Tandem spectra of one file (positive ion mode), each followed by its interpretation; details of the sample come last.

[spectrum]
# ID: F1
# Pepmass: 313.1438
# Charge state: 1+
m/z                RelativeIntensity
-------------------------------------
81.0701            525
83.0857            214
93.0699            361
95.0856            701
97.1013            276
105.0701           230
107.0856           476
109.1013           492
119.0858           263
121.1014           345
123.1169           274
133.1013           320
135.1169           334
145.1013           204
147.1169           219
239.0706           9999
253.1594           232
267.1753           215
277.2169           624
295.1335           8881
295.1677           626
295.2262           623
Ion formula C19H21O4+; adduct and structure open. RT = 597 s.
Fragment ions: m/z 295.1335 C19H19O3+ (loss of H2O); m/z 239.0706 C15H11O3+ (loss of C4H10O); m/z 109.1013 C8H13+; m/z 107.0856 C8H11+; m/z 95.0856 C7H11+; m/z 81.0701 C6H9+

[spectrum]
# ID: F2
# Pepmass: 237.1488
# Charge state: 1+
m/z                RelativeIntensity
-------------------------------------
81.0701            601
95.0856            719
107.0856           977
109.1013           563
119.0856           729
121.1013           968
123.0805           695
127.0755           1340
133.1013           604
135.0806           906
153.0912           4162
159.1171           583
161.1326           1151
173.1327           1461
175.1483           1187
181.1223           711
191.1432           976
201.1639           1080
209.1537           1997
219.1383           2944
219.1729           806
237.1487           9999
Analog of Terrecyclic Acid (C=C1C(=O)CC2C3CCC(C(=O)O)C12CC3(C)C); mass difference -12.0000, -C. That gives C14H20O3 ([M+H]+). The formula is firmer than the structure. RT = 603 s.
Fragment ions: m/z 237.1487 precursor; m/z 219.1383 C14H19O2+ (loss of H2O); m/z 209.1537 C13H21O2+ (loss of CO); m/z 191.1432 C13H19O+ (loss of CH2O2); m/z 175.1483 C13H19+ (loss of CH2O3); m/z 173.1327 C13H17+ (loss of CH2O2 + H2O); m/z 161.1326 C12H17+ (loss of C2H4O3); m/z 159.1171 C12H15+ (loss of C2H6O3); m/z 153.0912 C9H13O2+ (loss of C5H8O); m/z 135.0806 C9H11O+; m/z 133.1013 C10H13+; m/z 123.0805 C8H11O+; m/z 119.0856 C9H11+; m/z 109.1013 C8H13+; m/z 107.0856 C8H11+; m/z 95.0856 C7H11+; m/z 81.0701 C6H9+

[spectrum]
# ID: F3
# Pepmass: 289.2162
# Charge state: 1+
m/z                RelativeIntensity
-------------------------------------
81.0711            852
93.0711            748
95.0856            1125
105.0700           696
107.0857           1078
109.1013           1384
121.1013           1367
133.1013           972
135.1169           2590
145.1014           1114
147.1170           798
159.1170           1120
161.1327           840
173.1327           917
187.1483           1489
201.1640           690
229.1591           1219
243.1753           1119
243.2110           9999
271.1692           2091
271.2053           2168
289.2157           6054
Ion formula C19H29O2+; adduct and structure open. RT = 607 s.
Fragment ions: m/z 289.2157 precursor; m/z 271.2053 C19H27O+ (loss of H2O); m/z 243.2110 C18H27+ (loss of CH2O2); m/z 243.1753 C17H23O+ (loss of C2H6O); m/z 229.1591 C16H21O+ (loss of C3H8O); m/z 201.1640 C15H21+ (loss of C4H8O2); m/z 187.1483 C14H19+; m/z 173.1327 C13H17+; m/z 161.1327 C12H17+; m/z 159.1170 C12H15+; m/z 147.1170 C11H15+; m/z 145.1014 C11H13+; m/z 135.1169 C10H15+; m/z 133.1013 C10H13+; m/z 109.1013 C8H13+; m/z 107.0857 C8H11+; m/z 105.0700 C8H9+; m/z 95.0856 C7H11+

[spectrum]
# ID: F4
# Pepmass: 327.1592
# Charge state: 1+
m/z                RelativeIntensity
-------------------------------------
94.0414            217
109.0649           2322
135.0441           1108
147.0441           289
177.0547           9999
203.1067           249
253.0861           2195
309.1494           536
Ion formula C20H23O4+; adduct and structure open. RT = 607 s.
Fragment ions: m/z 309.1494 C20H21O3+ (loss of H2O); m/z 253.0861 C16H13O3+ (loss of C4H10O); m/z 177.0547 C10H9O3+; m/z 135.0441 C8H7O2+; m/z 109.0649 C7H9O+

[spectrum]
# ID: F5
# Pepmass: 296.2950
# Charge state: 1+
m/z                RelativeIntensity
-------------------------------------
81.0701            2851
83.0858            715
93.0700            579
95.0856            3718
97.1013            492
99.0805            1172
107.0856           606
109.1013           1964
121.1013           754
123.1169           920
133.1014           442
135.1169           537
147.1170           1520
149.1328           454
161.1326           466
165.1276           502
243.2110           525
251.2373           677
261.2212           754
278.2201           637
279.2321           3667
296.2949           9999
Ion formula C19H38NO+; adduct and structure open. May be an in-source fragment. RT = 612 s.
Fragment ions: m/z 296.2949 precursor; m/z 251.2373 C17H31O+ (loss of C2H7N); m/z 161.1326 C12H17+; m/z 149.1328 C11H17+; m/z 147.1170 C11H15+; m/z 135.1169 C10H15+; m/z 133.1014 C10H13+; m/z 123.1169 C9H15+; m/z 109.1013 C8H13+; m/z 107.0856 C8H11+; m/z 99.0805 C6H11O+; m/z 97.1013 C7H13+; m/z 95.0856 C7H11+; m/z 93.0700 C7H9+; m/z 83.0858 C6H11+; m/z 81.0701 C6H9+

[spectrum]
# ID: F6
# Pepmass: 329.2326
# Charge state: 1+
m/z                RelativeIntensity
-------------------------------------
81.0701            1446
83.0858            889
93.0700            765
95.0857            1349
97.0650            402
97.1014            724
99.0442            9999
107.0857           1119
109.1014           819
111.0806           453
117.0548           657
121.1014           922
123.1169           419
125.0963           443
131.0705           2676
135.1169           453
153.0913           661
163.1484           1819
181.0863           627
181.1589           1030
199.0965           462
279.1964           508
Ion formula C18H33O5+; adduct and structure open. RT = 614 s.
Fragment ions: m/z 279.1964 C17H27O3+ (loss of CH6O2); m/z 199.0965 C10H15O4+; m/z 181.1589 C12H21O+; m/z 163.1484 C12H19+; m/z 153.0913 C9H13O2+; m/z 135.1169 C10H15+; m/z 131.0705 C6H11O3+; m/z 125.0963 C8H13O+; m/z 123.1169 C9H15+; m/z 117.0548 C5H9O3+; m/z 111.0806 C7H11O+; m/z 109.1014 C8H13+; m/z 107.0857 C8H11+; m/z 99.0442 C5H7O2+; m/z 97.1014 C7H13+; m/z 97.0650 C6H9O+; m/z 95.0857 C7H11+; m/z 93.0700 C7H9+; m/z 83.0858 C6H11+; m/z 81.0701 C6H9+

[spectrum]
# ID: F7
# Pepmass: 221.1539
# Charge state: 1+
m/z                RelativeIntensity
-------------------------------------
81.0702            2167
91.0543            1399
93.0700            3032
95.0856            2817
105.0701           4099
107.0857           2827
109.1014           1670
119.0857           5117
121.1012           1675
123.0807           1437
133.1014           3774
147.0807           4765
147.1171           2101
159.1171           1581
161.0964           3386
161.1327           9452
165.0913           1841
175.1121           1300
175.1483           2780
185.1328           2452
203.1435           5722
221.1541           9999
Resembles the [M+H-H2O]+ spectrum of 2-(6-hydroxy-6-methyloctyl)-2H-furan-5-one (CCC(C)(O)CCCCCC1C=CC(=O)O1, m/z 209.1536); the precursor differs by +C. That gives C14H21O2+. The link is tentative. RT = 619 s.
Fragment ions: m/z 221.1541 precursor; m/z 203.1435 C14H19O+ (loss of H2O); m/z 185.1328 C14H17+ (loss of 2 H2O); m/z 175.1483 C13H19+ (loss of CH2O2); m/z 165.0913 C10H13O2+ (loss of C4H8); m/z 161.1327 C12H17+ (loss of C2H4O2); m/z 161.0964 C11H13O+ (loss of C3H8O); m/z 159.1171 C12H15+ (loss of C2H6O2); m/z 147.1171 C11H15+ (loss of C3H6O2); m/z 147.0807 C10H11O+ (loss of C4H10O); m/z 133.1014 C10H13+ (loss of C4H8O2); m/z 123.0807 C8H11O+ (loss of C6H10O); m/z 119.0857 C9H11+; m/z 109.1014 C8H13+; m/z 107.0857 C8H11+; m/z 105.0701 C8H9+; m/z 95.0856 C7H11+; m/z 93.0700 C7H9+; m/z 91.0543 C7H7+; m/z 81.0702 C6H9+

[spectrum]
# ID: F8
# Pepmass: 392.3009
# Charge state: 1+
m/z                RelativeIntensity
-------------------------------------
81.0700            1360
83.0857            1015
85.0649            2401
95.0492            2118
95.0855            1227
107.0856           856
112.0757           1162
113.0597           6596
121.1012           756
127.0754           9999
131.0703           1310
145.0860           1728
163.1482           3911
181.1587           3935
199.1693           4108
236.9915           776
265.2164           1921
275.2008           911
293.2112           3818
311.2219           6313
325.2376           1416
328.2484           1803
Ion C20H42NO6+, likely [M+NH4]+ of C20H38O6; structure open. RT = 623 s.
Fragment ions: m/z 328.2484 C18H34NO4+ (loss of C2H8O2); m/z 325.2376 C19H33O4+ (loss of CH9NO2); m/z 311.2219 C18H31O4+ (loss of C2H11NO2); m/z 293.2112 C18H29O3+ (loss of C2H13NO3); m/z 275.2008 C18H27O2+; m/z 265.2164 C17H29O2+; m/z 199.1693 C12H23O2+; m/z 181.1587 C12H21O+; m/z 163.1482 C12H19+; m/z 145.0860 C7H13O3+; m/z 131.0703 C6H11O3+; m/z 127.0754 C7H11O2+; m/z 113.0597 C6H9O2+; m/z 107.0856 C8H11+; m/z 95.0855 C7H11+; m/z 95.0492 C6H7O+; m/z 85.0649 C5H9O+; m/z 83.0857 C6H11+; m/z 81.0700 C6H9+

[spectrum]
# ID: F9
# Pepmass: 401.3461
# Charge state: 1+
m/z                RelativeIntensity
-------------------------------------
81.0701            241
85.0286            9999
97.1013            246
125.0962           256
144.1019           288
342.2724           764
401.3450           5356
Not annotated. RT = 625 s

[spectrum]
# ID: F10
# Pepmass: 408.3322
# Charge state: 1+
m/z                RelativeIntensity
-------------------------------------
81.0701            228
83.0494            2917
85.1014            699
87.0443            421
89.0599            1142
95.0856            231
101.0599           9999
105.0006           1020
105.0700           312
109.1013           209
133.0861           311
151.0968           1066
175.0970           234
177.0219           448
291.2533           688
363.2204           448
Ion C21H46NO6+, likely [M+NH4]+ of C21H42O6; structure open. RT = 633 s.
Fragment ions: m/z 291.2533 C16H35O4+; m/z 151.0968 C6H15O4+; m/z 101.0599 C5H9O2+; m/z 87.0443 C4H7O2+; m/z 85.1014 C6H13+; m/z 83.0494 C5H7O+

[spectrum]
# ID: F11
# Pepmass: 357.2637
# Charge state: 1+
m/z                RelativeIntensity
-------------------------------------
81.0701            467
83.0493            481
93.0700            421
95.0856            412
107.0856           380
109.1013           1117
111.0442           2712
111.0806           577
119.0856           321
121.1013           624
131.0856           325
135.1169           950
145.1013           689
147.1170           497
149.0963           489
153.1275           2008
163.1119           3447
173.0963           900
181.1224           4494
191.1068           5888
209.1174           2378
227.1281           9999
Ion C20H37O5+, likely [M+H]+ of C20H36O5; structure open. RT = 642 s.
Fragment ions: m/z 227.1281 C12H19O4+; m/z 191.1068 C12H15O2+; m/z 181.1224 C11H17O2+; m/z 173.0963 C12H13O+; m/z 163.1119 C11H15O+; m/z 153.1275 C10H17O+; m/z 149.0963 C10H13O+; m/z 147.1170 C11H15+; m/z 145.1013 C11H13+; m/z 135.1169 C10H15+; m/z 111.0806 C7H11O+; m/z 111.0442 C6H7O2+; m/z 109.1013 C8H13+; m/z 95.0856 C7H11+; m/z 93.0700 C7H9+; m/z 83.0493 C5H7O+; m/z 81.0701 C6H9+

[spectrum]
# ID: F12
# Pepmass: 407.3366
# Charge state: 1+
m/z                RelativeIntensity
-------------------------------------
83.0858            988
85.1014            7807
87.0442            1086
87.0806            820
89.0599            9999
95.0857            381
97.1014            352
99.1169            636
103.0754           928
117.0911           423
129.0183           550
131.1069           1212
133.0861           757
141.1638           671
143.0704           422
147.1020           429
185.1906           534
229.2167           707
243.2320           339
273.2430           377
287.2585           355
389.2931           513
Ion C22H47O6+, likely [M+H]+ of C22H46O6; structure open. Class: Organooxygen compounds. RT = 653 s.
Fragment ions: m/z 229.2167 C14H29O2+; m/z 185.1906 C12H25O+; m/z 147.1020 C7H15O3+; m/z 143.0704 C7H11O3+; m/z 141.1638 C10H21+; m/z 131.1069 C7H15O2+; m/z 117.0911 C6H13O2+; m/z 103.0754 C5H11O2+; m/z 99.1169 C7H15+; m/z 87.0806 C5H11O+; m/z 87.0442 C4H7O2+; m/z 85.1014 C6H13+; m/z 83.0858 C6H11+

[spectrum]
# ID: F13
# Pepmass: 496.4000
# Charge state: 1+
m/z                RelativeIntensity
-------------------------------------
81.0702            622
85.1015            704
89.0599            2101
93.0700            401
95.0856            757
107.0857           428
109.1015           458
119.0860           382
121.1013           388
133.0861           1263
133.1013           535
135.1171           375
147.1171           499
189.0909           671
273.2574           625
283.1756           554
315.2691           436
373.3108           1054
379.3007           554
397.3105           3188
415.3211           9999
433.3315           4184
Ion C29H54NO5+, likely [M+NH4]+ of C29H50O5; structure open. RT = 669 s.
Fragment ions: m/z 433.3315 C27H45O4+ (loss of C2H9NO); m/z 415.3211 C27H43O3+ (loss of C2H11NO2); m/z 397.3105 C27H41O2+ (loss of C2H13NO3); m/z 379.3007 C27H39O+; m/z 273.2574 C20H33+; m/z 189.0909 C12H13O2+; m/z 147.1171 C11H15+; m/z 133.1013 C10H13+; m/z 109.1015 C8H13+; m/z 107.0857 C8H11+; m/z 95.0856 C7H11+; m/z 93.0700 C7H9+; m/z 85.1015 C6H13+; m/z 81.0702 C6H9+

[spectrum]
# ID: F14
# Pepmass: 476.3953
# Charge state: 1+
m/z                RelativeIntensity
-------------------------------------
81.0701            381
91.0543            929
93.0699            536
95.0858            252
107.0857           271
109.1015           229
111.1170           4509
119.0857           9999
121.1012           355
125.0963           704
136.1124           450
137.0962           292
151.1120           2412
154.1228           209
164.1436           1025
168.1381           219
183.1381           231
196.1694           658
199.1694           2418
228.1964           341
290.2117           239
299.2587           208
Ion formula C26H54NO6+; adduct and structure open. This ion alone may not settle the call. RT = 683 s.
Fragment ions: m/z 199.1694 C12H23O2+; m/z 196.1694 C12H22NO+; m/z 164.1436 C11H18N+; m/z 151.1120 C10H15O+; m/z 136.1124 C9H14N+; m/z 125.0963 C8H13O+; m/z 119.0857 C9H11+; m/z 111.1170 C8H15+; m/z 93.0699 C7H9+; m/z 91.0543 C7H7+

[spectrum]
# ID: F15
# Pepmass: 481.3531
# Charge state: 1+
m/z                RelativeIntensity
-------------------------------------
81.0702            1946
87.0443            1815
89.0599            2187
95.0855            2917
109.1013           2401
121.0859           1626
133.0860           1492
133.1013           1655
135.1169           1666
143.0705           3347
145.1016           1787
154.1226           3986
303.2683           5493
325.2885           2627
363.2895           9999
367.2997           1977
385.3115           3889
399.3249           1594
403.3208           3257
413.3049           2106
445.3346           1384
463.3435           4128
Ion formula C28H49O6+; adduct and structure open. RT = 692 s.
Fragment ions: m/z 463.3435 C28H47O5+ (loss of H2O); m/z 413.3049 C27H41O3+ (loss of CH8O3); m/z 403.3208 C26H43O3+ (loss of C2H6O3); m/z 385.3115 C26H41O2+ (loss of C2H8O4); m/z 367.2997 C26H39O+; m/z 363.2895 C23H39O3+; m/z 303.2683 C21H35O+; m/z 145.1016 C11H13+; m/z 143.0705 C7H11O3+; m/z 135.1169 C10H15+; m/z 133.1013 C10H13+; m/z 109.1013 C8H13+; m/z 95.0855 C7H11+; m/z 87.0443 C4H7O2+; m/z 81.0702 C6H9+

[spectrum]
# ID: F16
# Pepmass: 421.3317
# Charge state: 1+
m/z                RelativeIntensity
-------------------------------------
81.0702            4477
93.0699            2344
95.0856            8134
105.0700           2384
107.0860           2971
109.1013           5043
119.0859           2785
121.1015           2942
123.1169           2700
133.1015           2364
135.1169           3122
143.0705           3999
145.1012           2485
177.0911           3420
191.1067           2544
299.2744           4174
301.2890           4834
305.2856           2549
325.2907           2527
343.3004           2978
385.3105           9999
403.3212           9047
Ion formula C26H45O4+; adduct and structure open. RT = 700 s.
Fragment ions: m/z 403.3212 C26H43O3+ (loss of H2O); m/z 385.3105 C26H41O2+ (loss of 2 H2O); m/z 343.3004 C24H39O+ (loss of C2H6O3); m/z 301.2890 C22H37+; m/z 299.2744 C22H35+; m/z 191.1067 C12H15O2+; m/z 177.0911 C11H13O2+; m/z 145.1012 C11H13+; m/z 143.0705 C7H11O3+; m/z 135.1169 C10H15+; m/z 133.1015 C10H13+; m/z 123.1169 C9H15+; m/z 119.0859 C9H11+; m/z 109.1013 C8H13+; m/z 107.0860 C8H11+; m/z 105.0700 C8H9+; m/z 95.0856 C7H11+; m/z 93.0699 C7H9+; m/z 81.0702 C6H9+

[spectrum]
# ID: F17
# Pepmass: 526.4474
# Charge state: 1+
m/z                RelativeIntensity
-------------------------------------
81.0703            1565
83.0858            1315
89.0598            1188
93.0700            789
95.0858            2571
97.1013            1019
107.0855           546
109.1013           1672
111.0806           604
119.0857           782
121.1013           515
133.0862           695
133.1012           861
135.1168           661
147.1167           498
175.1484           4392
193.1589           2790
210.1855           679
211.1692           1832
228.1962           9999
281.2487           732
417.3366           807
Formula only (level 4): ion C31H60NO5+; adduct uncertain. RT = 707 s.
Fragment ions: m/z 281.2487 C18H33O2+; m/z 228.1962 C13H26NO2+; m/z 211.1692 C13H23O2+; m/z 210.1855 C13H24NO+; m/z 193.1589 C13H21O+; m/z 175.1484 C13H19+; m/z 147.1167 C11H15+; m/z 135.1168 C10H15+; m/z 133.1012 C10H13+; m/z 119.0857 C9H11+; m/z 111.0806 C7H11O+; m/z 109.1013 C8H13+; m/z 107.0855 C8H11+; m/z 97.1013 C7H13+; m/z 95.0858 C7H11+; m/z 93.0700 C7H9+; m/z 83.0858 C6H11+; m/z 81.0703 C6H9+

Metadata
Source given for the study: environmental samples
MS platform: Q Exactive
Study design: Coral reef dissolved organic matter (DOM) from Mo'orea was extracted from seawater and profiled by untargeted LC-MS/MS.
Method: Q Exactive LC-MS/MS, PPL extract
Setting: coral reef, Mo'orea
Material: seawater DOM (PPL extract)
Title: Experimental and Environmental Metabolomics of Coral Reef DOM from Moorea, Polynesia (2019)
